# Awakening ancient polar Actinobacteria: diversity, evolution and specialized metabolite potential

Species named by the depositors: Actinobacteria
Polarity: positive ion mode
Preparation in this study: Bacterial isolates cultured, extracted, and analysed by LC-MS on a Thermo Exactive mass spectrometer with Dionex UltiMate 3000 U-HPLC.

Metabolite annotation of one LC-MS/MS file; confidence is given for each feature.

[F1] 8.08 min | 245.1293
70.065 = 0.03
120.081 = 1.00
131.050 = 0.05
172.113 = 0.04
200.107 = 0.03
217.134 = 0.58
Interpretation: [M+H]+ of C14H16N2O2: cyclo(L-Phe-D-Pro), O=C1NC(Cc2ccccc2)C(=O)N2CCCC12, or an isomer much like it. Class: Carboxylic acids and derivatives.
Peak assignments: 120.081 C8H10N+ loss of C6H7NO2; 131.050 C9H7O+ loss of C5H10N2O; 217.134 C13H17N2O+ loss of CO
Candidates for C14H16N2O2 [M+H]+, with the chance of each: cyclo(L-Phe-D-Pro), O=C1NC(Cc2ccccc2)C(=O)N2CCCC12 94%; not listed 6%

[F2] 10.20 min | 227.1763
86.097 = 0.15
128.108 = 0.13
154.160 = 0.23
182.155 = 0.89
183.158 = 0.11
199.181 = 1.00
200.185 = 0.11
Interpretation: C12H23N2O2+; most likely C12H22N2O2 as [M+H]+. No structure assigned. Class: Carboxylic acids and derivatives.
Peak assignments: 86.097 C5H12N+ loss of C7H11NO2; 128.108 C7H14NO+ loss of C5H9NO; 154.160 C10H20N+ loss of C2H3NO2; 182.155 C11H20NO+ loss of CH3NO; 199.181 C11H23N2O+ loss of CO
Candidates for C12H22N2O2 [M+H]+, with the chance of each: Cyclo(L-leucyl-leucyl), CC(C)CC1NC(=O)C(CC(C)C)NC1=O 28%; Cyclo-(Leu-Ile), CCC(C)C1N=C(O)C(CC(C)C)N=C1O 14%; cyclo(L-isoleucyl-isoleucyl), CCC(C)C1NC(=O)C(C(C)CC)NC1=O 7%; not listed 51%

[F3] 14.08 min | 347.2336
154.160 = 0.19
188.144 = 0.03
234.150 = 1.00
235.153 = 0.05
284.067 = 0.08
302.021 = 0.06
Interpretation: C20H31N2O3+; most likely C20H30N2O3 as [M+H]+. No structure assigned. Class: Carboxylic acids and derivatives.
Peak assignments: 154.160 C10H20N+ loss of C10H11NO3; 234.150 C14H20NO2+ loss of C6H11NO
Candidates for C20H30N2O3 [M+H]+, with the chance of each: CC(C)CC(NC(Cc1ccccc1)C(=O)N1CCCCC1)C(=O)O (in silico) 11%; not listed 89%

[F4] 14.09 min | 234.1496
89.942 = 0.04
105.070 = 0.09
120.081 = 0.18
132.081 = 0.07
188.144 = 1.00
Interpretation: Ion formula C14H20NO2+; adduct and structure open.
Peak assignments: 105.070 C8H9+ loss of C6H11NO2; 120.081 C8H10N+ loss of C6H10O2; 132.081 C9H10N+ loss of C5H10O2; 188.144 C13H18N+ loss of CH2O2

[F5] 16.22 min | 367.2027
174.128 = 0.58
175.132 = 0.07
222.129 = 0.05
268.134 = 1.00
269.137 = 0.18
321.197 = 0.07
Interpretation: C22H27N2O3+; most likely C22H26N2O3 as [M+H]+. No structure assigned. Class: Carboxylic acids and derivatives.
Peak assignments: 174.128 C12H16N+ loss of C10H11NO3; 222.129 C16H16N+ loss of C6H11NO3; 268.134 C17H18NO2+ loss of C5H9NO; 321.197 C21H25N2O+ loss of CH2O2
Candidates for C22H26N2O3 [M+H]+, with the chance of each: O=C(O)C(Cc1ccccc1)NC(Cc1ccccc1)C(=O)N1CCCC1 (in silico) 11%; CC(C)C(N)C(=O)N1Cc2ccccc2CC1C(=O)OCc1ccccc1 5%; not listed 84%

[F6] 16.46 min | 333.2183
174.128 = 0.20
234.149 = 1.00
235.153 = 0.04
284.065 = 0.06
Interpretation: C19H29N2O3+; most likely C19H28N2O3 as [M+H]+. No structure assigned. Class: Carboxylic acids and derivatives.
Peak assignments: 174.128 C12H16N+ loss of C7H13NO3; 234.149 C14H20NO2+ loss of C5H9NO
Candidates for C19H28N2O3 [M+H]+, with the chance of each: CC(C)CC(NC(Cc1ccccc1)C(=O)N1CCCC1)C(=O)O (in silico) 13%; not listed 87%

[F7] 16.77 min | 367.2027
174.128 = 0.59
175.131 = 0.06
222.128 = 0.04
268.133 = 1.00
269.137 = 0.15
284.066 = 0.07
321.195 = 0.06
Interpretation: C22H27N2O3+; most likely C22H26N2O3 as [M+H]+. No structure assigned. Class: Carboxylic acids and derivatives.
Peak assignments: 174.128 C12H16N+ loss of C10H11NO3; 222.128 C16H16N+ loss of C6H11NO3; 268.133 C17H18NO2+ loss of C5H9NO
Candidates for C22H26N2O3 [M+H]+, with the chance of each: O=C(O)C(Cc1ccccc1)NC(Cc1ccccc1)C(=O)N1CCCC1 (in silico) 11%; CC(C)C(N)C(=O)N1Cc2ccccc2CC1C(=O)OCc1ccccc1 5%; not listed 84%

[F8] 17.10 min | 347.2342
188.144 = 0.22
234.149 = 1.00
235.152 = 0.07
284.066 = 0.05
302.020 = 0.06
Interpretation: C20H31N2O3+; most likely C20H30N2O3 as [M+H]+. No structure assigned. Class: Carboxylic acids and derivatives.
Peak assignments: 188.144 C13H18N+ loss of C7H13NO3; 234.149 C14H20NO2+ loss of C6H11NO
Candidates for C20H30N2O3 [M+H]+, with the chance of each: CC(C)CC(NC(Cc1ccccc1)C(=O)N1CCCCC1)C(=O)O (in silico) 11%; not listed 89%

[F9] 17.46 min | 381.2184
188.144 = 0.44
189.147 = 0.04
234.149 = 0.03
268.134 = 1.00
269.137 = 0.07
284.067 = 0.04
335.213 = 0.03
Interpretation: C23H29N2O3+; most likely C23H28N2O3 as [M+H]+. No structure assigned. Class: Carboxylic acids and derivatives.
Peak assignments: 188.144 C13H18N+ loss of C10H11NO3; 268.134 C17H18NO2+ loss of C6H11NO

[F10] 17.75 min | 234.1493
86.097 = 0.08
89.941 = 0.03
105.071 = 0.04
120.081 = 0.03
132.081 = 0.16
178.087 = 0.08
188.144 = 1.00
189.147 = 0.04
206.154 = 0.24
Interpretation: Ion formula C14H20NO2+; adduct and structure open.
Peak assignments: 86.097 C5H12N+ loss of C9H8O2; 132.081 C9H10N+ loss of C5H10O2; 178.087 C10H12NO2+ loss of C4H8; 188.144 C13H18N+ loss of CH2O2; 206.154 C13H20NO+ loss of CO

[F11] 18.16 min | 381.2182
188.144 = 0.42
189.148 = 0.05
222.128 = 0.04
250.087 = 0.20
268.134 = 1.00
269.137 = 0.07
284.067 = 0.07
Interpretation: C23H29N2O3+; most likely C23H28N2O3 as [M+H]+. No structure assigned. Class: Carboxylic acids and derivatives.
Peak assignments: 188.144 C13H18N+ loss of C10H11NO3; 250.087 C16H12NO2+ loss of C7H17NO; 268.134 C17H18NO2+ loss of C6H11NO

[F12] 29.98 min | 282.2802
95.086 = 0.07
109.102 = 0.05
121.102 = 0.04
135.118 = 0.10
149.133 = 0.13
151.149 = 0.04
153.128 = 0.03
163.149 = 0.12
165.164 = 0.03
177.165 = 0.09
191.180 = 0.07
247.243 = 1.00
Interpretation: Ion formula C18H36NO+; adduct and structure open. Class: Fatty Acyls.
Peak assignments: 95.086 C7H11+ loss of C11H25NO; 109.102 C8H13+ loss of C10H23NO; 121.102 C9H13+ loss of C9H23NO; 135.118 C10H15+ loss of C8H21NO; 149.133 C11H17+ loss of C7H19NO; 247.243 C18H31+ loss of H2O + NH3

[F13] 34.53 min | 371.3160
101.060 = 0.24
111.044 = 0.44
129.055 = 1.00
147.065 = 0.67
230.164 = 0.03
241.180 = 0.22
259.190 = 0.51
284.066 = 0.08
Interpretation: Level 3: C22H42O4 | [M+H]+ | Di(2-ethylhexyl) adipate or isomer | CCCCC(CC)COC(=O)CCCCC(=O)OCC(CC)CCCC. Compound class: Fatty Acyls.
Peak assignments: 101.060 C5H9O2+; 111.044 C6H7O2+; 129.055 C6H9O3+; 147.065 C6H11O4+; 241.180 C14H25O3+ loss of C8H18O; 259.190 C14H27O4+ loss of C8H16
